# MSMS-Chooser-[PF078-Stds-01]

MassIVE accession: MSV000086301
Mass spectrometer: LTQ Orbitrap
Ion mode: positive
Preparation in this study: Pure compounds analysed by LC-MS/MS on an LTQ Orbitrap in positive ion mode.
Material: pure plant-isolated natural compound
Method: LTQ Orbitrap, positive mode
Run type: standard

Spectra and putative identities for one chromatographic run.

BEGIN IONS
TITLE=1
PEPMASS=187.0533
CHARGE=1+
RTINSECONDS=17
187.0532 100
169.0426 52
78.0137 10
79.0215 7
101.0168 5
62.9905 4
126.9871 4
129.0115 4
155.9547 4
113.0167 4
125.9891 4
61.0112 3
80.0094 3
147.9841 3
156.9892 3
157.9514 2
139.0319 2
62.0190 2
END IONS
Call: Likely formula C7H10N2O2S ([M+H]+, ion C7H11N2O2S+). Estimated probability 0.81.
Annotated peaks: 187.0532 C7H11N2O2S+ precursor | 169.0426 C7H9N2OS+ | 139.0319 C6H7N2S+ | 129.0115 C4H5N2OS+ | 113.0167 C4H5N2S+ | 101.0168 C3H5N2S+ | 79.0215 C2H7OS+ | 62.9905 CH3OS+ | 61.0112 C2H5S+

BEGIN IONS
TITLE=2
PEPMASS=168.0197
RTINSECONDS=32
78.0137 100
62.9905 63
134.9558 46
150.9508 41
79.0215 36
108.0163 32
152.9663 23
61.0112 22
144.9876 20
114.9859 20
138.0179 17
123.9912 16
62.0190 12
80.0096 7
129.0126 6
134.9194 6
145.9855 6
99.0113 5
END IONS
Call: Not annotated.

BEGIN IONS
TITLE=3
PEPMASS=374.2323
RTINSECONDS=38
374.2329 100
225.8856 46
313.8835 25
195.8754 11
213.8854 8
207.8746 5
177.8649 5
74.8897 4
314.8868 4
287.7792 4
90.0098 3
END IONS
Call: Unassigned.

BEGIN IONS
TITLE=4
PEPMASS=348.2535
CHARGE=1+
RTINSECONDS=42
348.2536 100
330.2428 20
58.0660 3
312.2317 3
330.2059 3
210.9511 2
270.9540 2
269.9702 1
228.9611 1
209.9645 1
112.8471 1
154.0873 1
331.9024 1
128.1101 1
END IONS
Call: The ion is C21H34NO3+. Estimated probability 0.99.
Annotated peaks: 348.2536 C21H34NO3+ precursor | 330.2428 C21H32NO2+ | 312.2317 C21H30NO+ | 154.0873 C8H12NO2+ | 58.0660 C3H8N+

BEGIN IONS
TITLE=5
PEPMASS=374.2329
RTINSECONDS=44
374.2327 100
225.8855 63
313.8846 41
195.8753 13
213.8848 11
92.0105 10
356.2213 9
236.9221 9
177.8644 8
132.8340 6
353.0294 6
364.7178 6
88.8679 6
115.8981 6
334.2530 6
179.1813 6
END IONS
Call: Not annotated.

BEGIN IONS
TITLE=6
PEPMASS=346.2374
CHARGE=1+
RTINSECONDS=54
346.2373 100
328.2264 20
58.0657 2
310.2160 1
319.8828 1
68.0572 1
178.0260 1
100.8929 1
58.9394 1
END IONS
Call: The ion is C21H32NO3+. Estimated probability 0.94.
Chance of each structure: C=C1C2CC3(C1O)C1CC4C5CCC(O)C4(C1N(CC)C5)C3CC2O as [M+H]+: 25% | C=C1C2CCC3(C1O)C1CC4C5(C)CCC(O)C4(C1N(C)C5)C3C2O as [M+H]+: 23% | CCN1CC2(C)CCC(O)C34C5CC6C(O)CC(O)(C(CC23)C14)C5C6O as [M+H-H2O]+: 3% | none of these: 49%
Annotated peaks: 346.2373 C21H32NO3+ precursor | 328.2264 C21H30NO2+ | 310.2160 C21H28NO+ | 58.0657 C3H8N+

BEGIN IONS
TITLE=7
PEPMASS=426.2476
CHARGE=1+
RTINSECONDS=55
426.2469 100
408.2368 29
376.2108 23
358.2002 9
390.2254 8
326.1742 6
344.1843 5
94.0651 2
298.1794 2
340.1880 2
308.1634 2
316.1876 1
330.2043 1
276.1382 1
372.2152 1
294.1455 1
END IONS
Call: Likely formula C22H35NO7 ([M+H]+, ion C22H36NO7+). Estimated probability 0.97.
Annotated peaks: 426.2469 C22H36NO7+ precursor | 408.2368 C22H34NO6+ | 390.2254 C22H32NO5+ | 376.2108 C21H30NO5+ | 358.2002 C21H28NO4+ | 344.1843 C20H26NO4+ | 326.1742 C20H24NO3+ | 308.1634 C20H22NO2+ | 298.1794 C19H24NO2+ | 94.0651 C6H8N+

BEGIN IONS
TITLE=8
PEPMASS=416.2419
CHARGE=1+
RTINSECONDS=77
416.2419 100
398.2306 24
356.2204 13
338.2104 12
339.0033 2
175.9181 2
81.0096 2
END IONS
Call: Likely formula C24H33NO5 ([M+H]+, ion C24H34NO5+). Class: Prenol lipids. Estimated probability 0.96.
Annotated peaks: 416.2419 C24H34NO5+ precursor | 398.2306 C24H32NO4+ | 356.2204 C22H30NO3+ | 338.2104 C22H28NO2+

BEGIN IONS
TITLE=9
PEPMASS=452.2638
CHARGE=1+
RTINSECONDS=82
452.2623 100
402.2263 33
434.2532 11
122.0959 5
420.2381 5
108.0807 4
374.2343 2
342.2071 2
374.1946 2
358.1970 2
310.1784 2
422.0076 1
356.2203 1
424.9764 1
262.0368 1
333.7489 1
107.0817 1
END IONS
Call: Likely formula C24H37NO7 ([M+H]+, ion C24H38NO7+). Estimated probability 0.95.
Chance of each structure for C24H37NO7 [M+H]+: CCN1CC2(C)CCC(OC)C34C2C(O)C2(OCOC25CC(OC)C2CC3(O)C5C2O)C14: 13% | CCN1CC2(COC)CCC(O)C34C2CC2(OCOC25CC(O)C2CC3(O)C5C2OC)C14: 9% | CCN1CC2(C)CCC(O)C34C2C(O)C2(OCOC25CC(OC)C2CC3(O)C5C2OC)C14 (in silico): 8% | COCC12CCC(OC)C34C5CC6C(OC)CC7(OCOC7(C(O)C13)C4NC2)C5C6OC: 4% | CCN1CC2(C)CCC(O)C34C2C(OC)C2(OCOC25CC(OC)C2CC3(O)C5C2O)C14 (in silico): 3% | none of these: 63%
Annotated peaks: 452.2623 C24H38NO7+ precursor | 434.2532 C24H36NO6+ | 420.2381 C23H34NO6+ | 402.2263 C23H32NO5+ | 374.2343 C22H32NO4+ | 374.1946 C21H28NO5+ | 356.2203 C22H30NO3+ | 342.2071 C21H28NO3+ | 122.0959 C8H12N+ | 108.0807 C7H10N+

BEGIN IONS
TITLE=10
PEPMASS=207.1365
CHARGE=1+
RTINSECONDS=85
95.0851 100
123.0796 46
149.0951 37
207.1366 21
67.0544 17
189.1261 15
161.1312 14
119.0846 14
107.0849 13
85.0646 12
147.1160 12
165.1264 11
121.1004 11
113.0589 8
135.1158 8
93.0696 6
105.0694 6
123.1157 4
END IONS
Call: The ion is C13H19O2+. Estimated probability 1.00.
Annotated peaks: 207.1366 C13H19O2+ precursor | 189.1261 C13H17O+ | 165.1264 C11H17O+ | 149.0951 C10H13O+ | 147.1160 C11H15+ | 135.1158 C10H15+ | 123.1157 C9H15+ | 123.0796 C8H11O+ | 121.1004 C9H13+ | 119.0846 C9H11+ | 113.0589 C6H9O2+ | 107.0849 C8H11+ | 105.0694 C8H9+ | 95.0851 C7H11+ | 93.0696 C7H9+ | 85.0646 C5H9O+ | 67.0544 C5H7+

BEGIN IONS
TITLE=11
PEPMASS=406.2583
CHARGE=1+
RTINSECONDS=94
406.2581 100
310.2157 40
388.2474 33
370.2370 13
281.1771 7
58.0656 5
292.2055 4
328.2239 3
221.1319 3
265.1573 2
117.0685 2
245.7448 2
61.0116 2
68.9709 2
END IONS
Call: Likely formula C23H35NO5 ([M+H]+, ion C23H36NO5+). Estimated probability 0.94.
Annotated peaks: 406.2581 C23H36NO5+ precursor | 388.2474 C23H34NO4+ | 370.2370 C23H32NO3+ | 310.2157 C21H28NO+ | 292.2055 C21H26N+ | 221.1319 C17H17+ | 58.0656 C3H8N+

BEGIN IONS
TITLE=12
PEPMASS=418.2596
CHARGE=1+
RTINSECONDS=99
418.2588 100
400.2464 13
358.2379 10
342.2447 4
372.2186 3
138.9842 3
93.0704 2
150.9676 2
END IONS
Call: Tentative composition C24H36NO5+. Estimated probability 0.82.
Chance of each structure for C24H35NO5 [M+H]+: CC12CCC(=NCCC(=O)O)C=C1CCC1C2C(O)CC2(C)C(C(=O)CO)CCC12: 10% | none of these: 90%
Annotated peaks: 418.2588 C24H36NO5+ precursor | 400.2464 C24H34NO4+ | 372.2186 C22H30NO4+ | 358.2379 C22H32NO3+ | 342.2447 C22H32NO2+ | 93.0704 C7H9+

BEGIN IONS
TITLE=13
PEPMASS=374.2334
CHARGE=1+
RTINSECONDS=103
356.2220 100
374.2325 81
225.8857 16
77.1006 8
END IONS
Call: The ion is C22H32NO4+. Estimated probability 0.91.
Annotated peaks: 374.2325 C22H32NO4+ precursor | 356.2220 C22H30NO3+

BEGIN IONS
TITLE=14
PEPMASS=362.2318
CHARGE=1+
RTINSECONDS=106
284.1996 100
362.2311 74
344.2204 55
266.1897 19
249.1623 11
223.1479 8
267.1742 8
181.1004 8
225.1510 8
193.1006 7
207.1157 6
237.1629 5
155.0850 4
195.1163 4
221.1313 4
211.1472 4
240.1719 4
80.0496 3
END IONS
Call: Likely formula C21H31NO4 ([M+H]+, ion C21H32NO4+). Estimated probability 0.96.
Chance of each structure for C21H31NO4 [M+H]+: CC(=O)OC1CC2(C)C(=CC=C3C2CCC2(C)C3CC(O)C2N)CC1O: 30% | CC(=O)OC1CCC2(C)C(=CC(O)C3C2CCC2(C)C(=NO)CCC32)C1: 18% | CC(=O)OC1CCC2(C)C(=CC(=NO)C3C2CCC2(C)C(O)CCC32)C1: 8% | CC(=O)OC1(O)CCC2(C)C(=CC=C3C2CCC2(C)C3CC(O)C2N)C1: 7% | none of these: 37%
Annotated peaks: 362.2311 C21H32NO4+ precursor | 344.2204 C21H30NO3+ | 284.1996 C19H26NO+ | 267.1742 C19H23O+ | 266.1897 C19H24N+ | 249.1623 C19H21+ | 237.1629 C18H21+ | 195.1163 C15H15+ | 193.1006 C15H13+ | 181.1004 C14H13+ | 155.0850 C12H11+

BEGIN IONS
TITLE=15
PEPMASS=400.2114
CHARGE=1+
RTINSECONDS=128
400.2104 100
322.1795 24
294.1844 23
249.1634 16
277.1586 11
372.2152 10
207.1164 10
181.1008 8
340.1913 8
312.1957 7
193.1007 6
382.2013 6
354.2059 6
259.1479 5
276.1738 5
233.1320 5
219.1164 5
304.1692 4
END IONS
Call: The ion is C23H30NO5+. Estimated probability 1.00.
Annotated peaks: 400.2104 C23H30NO5+ precursor | 382.2013 C23H28NO4+ | 372.2152 C22H30NO4+ | 354.2059 C22H28NO3+ | 340.1913 C21H26NO3+ | 322.1795 C21H24NO2+ | 312.1957 C20H26NO2+ | 304.1692 C21H22NO+ | 294.1844 C20H24NO+ | 277.1586 C20H21O+ | 276.1738 C20H22N+ | 259.1479 C20H19+ | 249.1634 C19H21+ | 233.1320 C18H17+ | 219.1164 C17H15+ | 207.1164 C16H15+ | 193.1007 C15H13+ | 181.1008 C14H13+

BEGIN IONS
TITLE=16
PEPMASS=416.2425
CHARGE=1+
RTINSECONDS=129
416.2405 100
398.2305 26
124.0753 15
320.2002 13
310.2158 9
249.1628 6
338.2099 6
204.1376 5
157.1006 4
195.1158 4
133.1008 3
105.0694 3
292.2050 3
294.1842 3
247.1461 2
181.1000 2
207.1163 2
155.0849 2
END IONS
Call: Likely formula C24H33NO5 ([M+H]+, ion C24H34NO5+). Estimated probability 0.91.
Annotated peaks: 416.2405 C24H34NO5+ precursor | 398.2305 C24H32NO4+ | 338.2099 C22H28NO2+ | 320.2002 C22H26NO+ | 310.2158 C21H28NO+ | 294.1842 C20H24NO+ | 292.2050 C21H26N+ | 249.1628 C19H21+ | 207.1163 C16H15+ | 204.1376 C13H18NO+ | 195.1158 C15H15+ | 181.1000 C14H13+ | 157.1006 C12H13+ | 155.0849 C12H11+ | 133.1008 C10H13+ | 124.0753 C7H10NO+ | 105.0694 C8H9+

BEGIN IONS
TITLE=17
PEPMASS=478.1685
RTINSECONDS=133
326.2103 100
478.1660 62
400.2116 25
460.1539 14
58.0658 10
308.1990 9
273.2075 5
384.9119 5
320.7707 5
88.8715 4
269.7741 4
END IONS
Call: Not annotated.

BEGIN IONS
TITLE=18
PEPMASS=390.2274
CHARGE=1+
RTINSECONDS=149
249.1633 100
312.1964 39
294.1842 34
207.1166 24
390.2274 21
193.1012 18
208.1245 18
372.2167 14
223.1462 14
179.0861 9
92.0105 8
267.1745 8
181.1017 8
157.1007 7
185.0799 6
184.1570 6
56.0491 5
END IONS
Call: Tentative composition C22H32NO5+. Estimated probability 0.67.
Annotated peaks: 390.2274 C22H32NO5+ precursor | 372.2167 C22H30NO4+ | 312.1964 C20H26NO2+ | 294.1842 C20H24NO+ | 267.1745 C19H23O+ | 249.1633 C19H21+ | 208.1245 C16H16+• | 207.1166 C16H15+ | 193.1012 C15H13+ | 185.0799 C9H13O4+ | 181.1017 C14H13+ | 179.0861 C14H11+ | 157.1007 C12H13+ | 56.0491 C3H6N+

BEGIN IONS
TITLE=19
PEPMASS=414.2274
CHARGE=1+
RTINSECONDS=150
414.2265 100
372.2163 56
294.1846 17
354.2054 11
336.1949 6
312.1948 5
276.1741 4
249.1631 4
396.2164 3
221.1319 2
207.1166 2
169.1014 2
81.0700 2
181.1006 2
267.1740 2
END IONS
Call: Likely formula C24H31NO5 ([M+H]+, ion C24H32NO5+). Estimated probability 0.79.
Annotated peaks: 414.2265 C24H32NO5+ precursor | 396.2164 C24H30NO4+ | 372.2163 C22H30NO4+ | 354.2054 C22H28NO3+ | 336.1949 C22H26NO2+ | 312.1948 C20H26NO2+ | 294.1846 C20H24NO+ | 276.1741 C20H22N+ | 249.1631 C19H21+ | 221.1319 C17H17+

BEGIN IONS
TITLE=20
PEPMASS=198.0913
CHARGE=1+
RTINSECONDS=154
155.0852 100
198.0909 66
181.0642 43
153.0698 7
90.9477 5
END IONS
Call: The ion is C13H12NO+. Estimated probability 1.00.
Annotated peaks: 198.0909 C13H12NO+ precursor | 181.0642 C13H9O+ | 155.0852 C12H11+ | 153.0698 C12H9+

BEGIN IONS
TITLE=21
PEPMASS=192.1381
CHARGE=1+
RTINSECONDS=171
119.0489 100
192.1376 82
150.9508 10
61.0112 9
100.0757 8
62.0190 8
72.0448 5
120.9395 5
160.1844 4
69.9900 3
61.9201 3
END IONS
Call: The ion is C12H18NO+. Estimated probability 1.00.
Annotated peaks: 192.1376 C12H18NO+ precursor | 119.0489 C8H7O+ | 100.0757 C5H10NO+ | 72.0448 C3H6NO+

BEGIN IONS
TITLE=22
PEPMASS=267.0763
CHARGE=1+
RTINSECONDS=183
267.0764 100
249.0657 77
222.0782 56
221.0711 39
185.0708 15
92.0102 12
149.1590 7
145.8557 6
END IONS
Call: Likely formula C15H10N2O3 ([M+H]+, ion C15H11N2O3+). Estimated probability 0.81.
Chance of each structure for C15H10N2O3 [M+H]+: 6-hydroxy-6aH-isoindolo[2,3-a]quinazoline-5,11-dione, O=C1c2ccccc2N2C(=O)c3ccccc3C2N1O: 16% | 2-anilino-3-oxoindole-7-carboxylic acid, O=C(O)c1cccc2c1NC(=Nc1ccccc1)C2=O: 13% | none of these: 71%
Annotated peaks: 267.0764 C15H11N2O3+ precursor | 249.0657 C15H9N2O2+ | 222.0782 C14H10N2O+• | 221.0711 C14H9N2O+ | 185.0708 C11H9N2O+

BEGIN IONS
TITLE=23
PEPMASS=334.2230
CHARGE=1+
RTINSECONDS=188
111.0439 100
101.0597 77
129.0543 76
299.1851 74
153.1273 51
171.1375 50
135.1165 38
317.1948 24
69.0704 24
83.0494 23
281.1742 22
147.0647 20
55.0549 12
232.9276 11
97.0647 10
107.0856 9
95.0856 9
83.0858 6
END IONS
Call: Likely formula C16H28O6 ([M+NH4]+, ion C16H32NO6+). Estimated probability 0.98.
Chance of each structure for C16H28O6 [M+NH4]+: O=C(O)CCCCCCCCCOC(=O)CCCCC(=O)O (in silico): 17% | none of these: 83%
Annotated peaks: 317.1948 C16H29O6+ | 299.1851 C16H27O5+ | 281.1742 C16H25O4+ | 171.1375 C10H19O2+ | 153.1273 C10H17O+ | 147.0647 C6H11O4+ | 135.1165 C10H15+ | 129.0543 C6H9O3+ | 111.0439 C6H7O2+ | 107.0856 C8H11+ | 101.0597 C5H9O2+ | 97.0647 C6H9O+ | 95.0856 C7H11+ | 83.0858 C6H11+ | 83.0494 C5H7O+ | 69.0704 C5H9+ | 55.0549 C4H7+

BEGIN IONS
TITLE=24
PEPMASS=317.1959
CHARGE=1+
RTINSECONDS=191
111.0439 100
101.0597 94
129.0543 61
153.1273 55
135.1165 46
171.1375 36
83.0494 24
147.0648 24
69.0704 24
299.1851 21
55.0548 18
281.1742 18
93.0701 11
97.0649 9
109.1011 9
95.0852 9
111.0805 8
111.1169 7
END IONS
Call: The ion is C16H29O6+. Estimated probability 1.00.
Annotated peaks: 299.1851 C16H27O5+ | 281.1742 C16H25O4+ | 171.1375 C10H19O2+ | 153.1273 C10H17O+ | 147.0648 C6H11O4+ | 135.1165 C10H15+ | 129.0543 C6H9O3+ | 111.1169 C8H15+ | 111.0805 C7H11O+ | 111.0439 C6H7O2+ | 109.1011 C8H13+ | 101.0597 C5H9O2+ | 97.0649 C6H9O+ | 95.0852 C7H11+ | 93.0701 C7H9+ | 83.0494 C5H7O+ | 69.0704 C5H9+ | 55.0548 C4H7+

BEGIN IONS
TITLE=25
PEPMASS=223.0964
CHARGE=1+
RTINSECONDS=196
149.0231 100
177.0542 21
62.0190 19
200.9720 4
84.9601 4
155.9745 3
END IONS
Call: Diethyl phthalate, CCOC(=O)c1ccccc1C(=O)OCC; C12H14O4, [M+H]+. No standard was run. Estimated probability 0.90.
Chance of each structure for C12H14O4 [M+H]+: Diethyl phthalate, CCOC(=O)c1ccccc1C(=O)OCC: 90% | 3,3-diethoxy-2-benzofuran-1-one, CCOC1(OCC)OC(=O)c2ccccc21: 5% | none of these: 5%
Annotated peaks: 177.0542 C10H9O3+ | 149.0231 C8H5O3+

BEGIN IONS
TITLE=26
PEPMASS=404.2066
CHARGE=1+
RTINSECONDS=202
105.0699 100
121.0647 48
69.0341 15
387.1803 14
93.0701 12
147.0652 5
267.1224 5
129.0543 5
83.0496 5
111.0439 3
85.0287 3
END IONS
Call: Likely formula C22H26O6 ([M+NH4]+, ion C22H30NO6+). Estimated probability 0.98.
Chance of each structure for C22H26O6 [M+NH4]+: Cc1ccc(C2OC3COC(c4ccc(C)cc4)OC3C(C(O)CO)O2)cc1: 47% | Cc1ccc(C2OCC(C(O)C(O)C3COC(c4ccc(C)cc4)O3)O2)cc1: 9% | Cc1ccccc1C1OC2COC(c3ccccc3C)OC2C(C(O)CO)O1: 4% | Cc1ccc(C2OCC(C3OC(c4ccc(C)cc4)OC3C(O)CO)O2)cc1: 3% | none of these: 37%
Annotated peaks: 387.1803 C22H27O6+ | 267.1224 C14H19O5+ | 147.0652 C6H11O4+ | 129.0543 C6H9O3+ | 121.0647 C8H9O+ | 105.0699 C8H9+ | 93.0701 C7H9+ | 83.0496 C5H7O+ | 69.0341 C4H5O+

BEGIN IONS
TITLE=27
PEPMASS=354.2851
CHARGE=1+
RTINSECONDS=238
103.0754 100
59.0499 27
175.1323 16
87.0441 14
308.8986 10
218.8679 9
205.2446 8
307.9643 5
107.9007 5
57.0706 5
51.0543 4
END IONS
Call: Likely formula C17H36O6 ([M+NH4]+, ion C17H40NO6+). Estimated probability 0.91.
Chance of each structure for C17H36O6 [M+NH4]+: CCCCOCCOCCOCOCCOCCOCCCC: 42% | none of these: 58%
Annotated peaks: 175.1323 C9H19O3+ | 103.0754 C5H11O2+ | 87.0441 C4H7O2+ | 59.0499 C3H7O+ | 57.0706 C4H9+

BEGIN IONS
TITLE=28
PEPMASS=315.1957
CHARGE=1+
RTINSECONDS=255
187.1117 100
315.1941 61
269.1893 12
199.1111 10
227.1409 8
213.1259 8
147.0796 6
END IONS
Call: [M+H]+, C20H26O3, OC(=O)C1(C)CCCC2(C)c3ccc(C(C)C)cc3C(=O)CC12, 1,4a-dimethyl-9-oxo-7-propan-2-yl-3,4,10,10a-tetrahydro-2H-phenanthrene-1-carboxylic acid [level 2].
Annotated peaks: 315.1941 C20H27O3+ precursor | 269.1893 C19H25O+ | 199.1111 C14H15O+ | 187.1117 C13H15O+ | 147.0796 C10H11O+

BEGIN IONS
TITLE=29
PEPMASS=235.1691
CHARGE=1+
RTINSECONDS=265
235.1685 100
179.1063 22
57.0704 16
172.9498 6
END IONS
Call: Likely formula C15H22O2 ([M+H]+, ion C15H23O2+). Estimated probability 0.91.
Chance of each structure for C15H22O2 [M+H]+: 3,5-Ditert-butyl-4-hydroxybenzaldehyde, CC(C)(C)c1cc(C=O)cc(C(C)(C)C)c1O: 32% | 3,5-Di-tert-butylsalicylaldehyde, CC(C)(C)c1cc(C=O)c(O)c(C(C)(C)C)c1: 9% | 1-(4-butoxyphenyl)pentan-1-one, CCCCOc1ccc(C(=O)CCCC)cc1: 8% | none of these: 51%
Annotated peaks: 235.1685 C15H23O2+ precursor | 179.1063 C11H15O2+ | 57.0704 C4H9+
